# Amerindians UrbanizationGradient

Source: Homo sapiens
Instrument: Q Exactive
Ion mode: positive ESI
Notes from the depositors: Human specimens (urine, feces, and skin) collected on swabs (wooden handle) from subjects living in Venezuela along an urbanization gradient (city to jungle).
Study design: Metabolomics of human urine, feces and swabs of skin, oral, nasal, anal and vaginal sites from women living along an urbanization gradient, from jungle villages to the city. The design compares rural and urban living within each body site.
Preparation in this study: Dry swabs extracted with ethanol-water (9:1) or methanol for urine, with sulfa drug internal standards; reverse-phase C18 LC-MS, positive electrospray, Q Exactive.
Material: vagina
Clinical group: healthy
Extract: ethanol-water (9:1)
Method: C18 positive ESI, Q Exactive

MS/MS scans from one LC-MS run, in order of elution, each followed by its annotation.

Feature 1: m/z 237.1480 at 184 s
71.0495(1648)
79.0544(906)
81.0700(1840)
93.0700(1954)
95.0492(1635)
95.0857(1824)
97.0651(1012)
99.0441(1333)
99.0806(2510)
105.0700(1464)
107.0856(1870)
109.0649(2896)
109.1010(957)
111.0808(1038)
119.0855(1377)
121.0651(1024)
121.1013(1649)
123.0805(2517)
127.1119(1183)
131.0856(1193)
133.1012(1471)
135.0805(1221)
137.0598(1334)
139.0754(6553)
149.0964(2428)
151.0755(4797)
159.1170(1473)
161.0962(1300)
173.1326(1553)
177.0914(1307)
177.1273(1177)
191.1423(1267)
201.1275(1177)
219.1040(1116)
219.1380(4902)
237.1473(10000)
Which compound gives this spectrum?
The ion is C14H21O3+.
Assigned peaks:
m/z 237.1473 C14H21O3+ precursor
m/z 219.1380 C14H19O2+
m/z 201.1275 C14H17O+
m/z 191.1423 C13H19O+
m/z 177.1273 C12H17O+
m/z 177.0914 C11H13O2+
m/z 173.1326 C13H17+
m/z 161.0962 C11H13O+
m/z 159.1170 C12H15+
m/z 151.0755 C9H11O2+
m/z 149.0964 C10H13O+
m/z 139.0754 C8H11O2+
m/z 137.0598 C8H9O2+
m/z 135.0805 C9H11O+
m/z 131.0856 C10H11+
m/z 127.1119 C8H15O+
m/z 121.0651 C8H9O+
m/z 119.0855 C9H11+
m/z 111.0808 C7H11O+
m/z 109.1010 C8H13+
m/z 109.0649 C7H9O+
m/z 107.0856 C8H11+
m/z 105.0700 C8H9+
m/z 99.0806 C6H11O+
m/z 99.0441 C5H7O2+
m/z 97.0651 C6H9O+
m/z 95.0857 C7H11+
m/z 95.0492 C6H7O+
m/z 93.0700 C7H9+
m/z 81.0700 C6H9+
m/z 79.0544 C6H7+
m/z 71.0495 C4H7O+

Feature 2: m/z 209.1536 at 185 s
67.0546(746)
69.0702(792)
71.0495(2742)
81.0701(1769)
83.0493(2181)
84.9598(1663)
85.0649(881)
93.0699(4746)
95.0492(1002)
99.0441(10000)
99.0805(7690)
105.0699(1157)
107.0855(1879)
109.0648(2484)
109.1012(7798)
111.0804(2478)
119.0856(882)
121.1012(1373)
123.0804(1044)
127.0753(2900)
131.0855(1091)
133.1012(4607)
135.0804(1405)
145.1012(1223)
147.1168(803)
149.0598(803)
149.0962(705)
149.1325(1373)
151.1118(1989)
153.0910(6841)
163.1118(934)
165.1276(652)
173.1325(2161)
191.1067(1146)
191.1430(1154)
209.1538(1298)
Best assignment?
The ion is C13H21O2+.
Assigned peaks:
m/z 209.1538 C13H21O2+ precursor
m/z 191.1430 C13H19O+
m/z 173.1325 C13H17+
m/z 165.1276 C11H17O+
m/z 163.1118 C11H15O+
m/z 153.0910 C9H13O2+
m/z 151.1118 C10H15O+
m/z 149.1325 C11H17+
m/z 149.0962 C10H13O+
m/z 147.1168 C11H15+
m/z 145.1012 C11H13+
m/z 135.0804 C9H11O+
m/z 131.0855 C10H11+
m/z 127.0753 C7H11O2+
m/z 119.0856 C9H11+
m/z 111.0804 C7H11O+
m/z 109.1012 C8H13+
m/z 109.0648 C7H9O+
m/z 107.0855 C8H11+
m/z 105.0699 C8H9+
m/z 99.0805 C6H11O+
m/z 99.0441 C5H7O2+
m/z 95.0492 C6H7O+
m/z 93.0699 C7H9+
m/z 85.0649 C5H9O+
m/z 83.0493 C5H7O+
m/z 81.0701 C6H9+
m/z 71.0495 C4H7O+
m/z 69.0702 C5H9+
m/z 67.0546 C5H7+

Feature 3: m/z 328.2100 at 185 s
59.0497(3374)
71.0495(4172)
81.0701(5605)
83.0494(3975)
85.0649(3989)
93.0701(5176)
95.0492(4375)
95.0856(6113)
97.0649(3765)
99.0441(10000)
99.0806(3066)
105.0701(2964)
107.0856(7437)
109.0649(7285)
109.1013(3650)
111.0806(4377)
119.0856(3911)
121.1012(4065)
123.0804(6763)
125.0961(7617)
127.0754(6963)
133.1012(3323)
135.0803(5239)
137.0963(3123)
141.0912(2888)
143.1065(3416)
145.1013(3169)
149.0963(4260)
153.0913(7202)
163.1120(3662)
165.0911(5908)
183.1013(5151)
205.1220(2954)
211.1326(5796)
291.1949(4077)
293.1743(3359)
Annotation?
The ion is C17H30NO5+. Another ion of the same compound would help confirm this.
Assigned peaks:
m/z 293.1743 C17H25O4+
m/z 211.1326 C12H19O3+
m/z 183.1013 C10H15O3+
m/z 165.0911 C10H13O2+
m/z 163.1120 C11H15O+
m/z 153.0913 C9H13O2+
m/z 149.0963 C10H13O+
m/z 145.1013 C11H13+
m/z 143.1065 C8H15O2+
m/z 141.0912 C8H13O2+
m/z 137.0963 C9H13O+
m/z 135.0803 C9H11O+
m/z 127.0754 C7H11O2+
m/z 119.0856 C9H11+
m/z 111.0806 C7H11O+
m/z 109.1013 C8H13+
m/z 109.0649 C7H9O+
m/z 107.0856 C8H11+
m/z 105.0701 C8H9+
m/z 99.0806 C6H11O+
m/z 99.0441 C5H7O2+
m/z 97.0649 C6H9O+
m/z 95.0856 C7H11+
m/z 95.0492 C6H7O+
m/z 93.0701 C7H9+
m/z 85.0649 C5H9O+
m/z 83.0494 C5H7O+
m/z 81.0701 C6H9+
m/z 71.0495 C4H7O+
m/z 59.0497 C3H7O+

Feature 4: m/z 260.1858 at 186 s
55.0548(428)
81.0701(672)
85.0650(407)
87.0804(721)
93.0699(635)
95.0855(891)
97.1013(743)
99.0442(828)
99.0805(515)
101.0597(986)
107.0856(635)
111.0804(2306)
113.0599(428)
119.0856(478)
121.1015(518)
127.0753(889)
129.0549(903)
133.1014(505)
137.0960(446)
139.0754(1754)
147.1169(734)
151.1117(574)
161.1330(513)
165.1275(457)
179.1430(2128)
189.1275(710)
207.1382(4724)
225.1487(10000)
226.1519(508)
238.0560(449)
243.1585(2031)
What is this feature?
C13H26NO4+; most likely C13H22O4 as [M+NH4]+. No structure assigned.
Assigned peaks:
m/z 243.1585 C13H23O4+
m/z 225.1487 C13H21O3+
m/z 207.1382 C13H19O2+
m/z 189.1275 C13H17O+
m/z 179.1430 C12H19O+
m/z 165.1275 C11H17O+
m/z 161.1330 C12H17+
m/z 151.1117 C10H15O+
m/z 147.1169 C11H15+
m/z 139.0754 C8H11O2+
m/z 137.0960 C9H13O+
m/z 129.0549 C6H9O3+
m/z 127.0753 C7H11O2+
m/z 119.0856 C9H11+
m/z 113.0599 C6H9O2+
m/z 111.0804 C7H11O+
m/z 107.0856 C8H11+
m/z 101.0597 C5H9O2+
m/z 99.0805 C6H11O+
m/z 99.0442 C5H7O2+
m/z 97.1013 C7H13+
m/z 95.0855 C7H11+
m/z 93.0699 C7H9+
m/z 87.0804 C5H11O+
m/z 85.0650 C5H9O+
m/z 81.0701 C6H9+
m/z 55.0548 C4H7+

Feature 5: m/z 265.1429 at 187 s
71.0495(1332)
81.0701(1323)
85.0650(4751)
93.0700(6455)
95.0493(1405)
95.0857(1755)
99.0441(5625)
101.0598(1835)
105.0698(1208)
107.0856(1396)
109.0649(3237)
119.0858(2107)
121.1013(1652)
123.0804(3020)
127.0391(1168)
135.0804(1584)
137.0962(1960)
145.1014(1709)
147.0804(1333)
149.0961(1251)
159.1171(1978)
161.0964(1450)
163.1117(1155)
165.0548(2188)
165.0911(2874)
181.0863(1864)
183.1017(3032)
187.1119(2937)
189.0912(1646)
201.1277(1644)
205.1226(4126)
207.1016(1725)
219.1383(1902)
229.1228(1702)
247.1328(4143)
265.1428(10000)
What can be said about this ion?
The ion is C15H21O4+.
Assigned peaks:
m/z 265.1428 C15H21O4+ precursor
m/z 247.1328 C15H19O3+
m/z 229.1228 C15H17O2+
m/z 219.1383 C14H19O2+
m/z 207.1016 C12H15O3+
m/z 205.1226 C13H17O2+
m/z 201.1277 C14H17O+
m/z 189.0912 C12H13O2+
m/z 187.1119 C13H15O+
m/z 183.1017 C10H15O3+
m/z 181.0863 C10H13O3+
m/z 165.0911 C10H13O2+
m/z 165.0548 C9H9O3+
m/z 163.1117 C11H15O+
m/z 161.0964 C11H13O+
m/z 159.1171 C12H15+
m/z 149.0961 C10H13O+
m/z 147.0804 C10H11O+
m/z 145.1014 C11H13+
m/z 137.0962 C9H13O+
m/z 135.0804 C9H11O+
m/z 127.0391 C6H7O3+
m/z 119.0858 C9H11+
m/z 109.0649 C7H9O+
m/z 107.0856 C8H11+
m/z 105.0698 C8H9+
m/z 101.0598 C5H9O2+
m/z 99.0441 C5H7O2+
m/z 95.0857 C7H11+
m/z 95.0493 C6H7O+
m/z 93.0700 C7H9+
m/z 85.0650 C5H9O+
m/z 81.0701 C6H9+
m/z 71.0495 C4H7O+
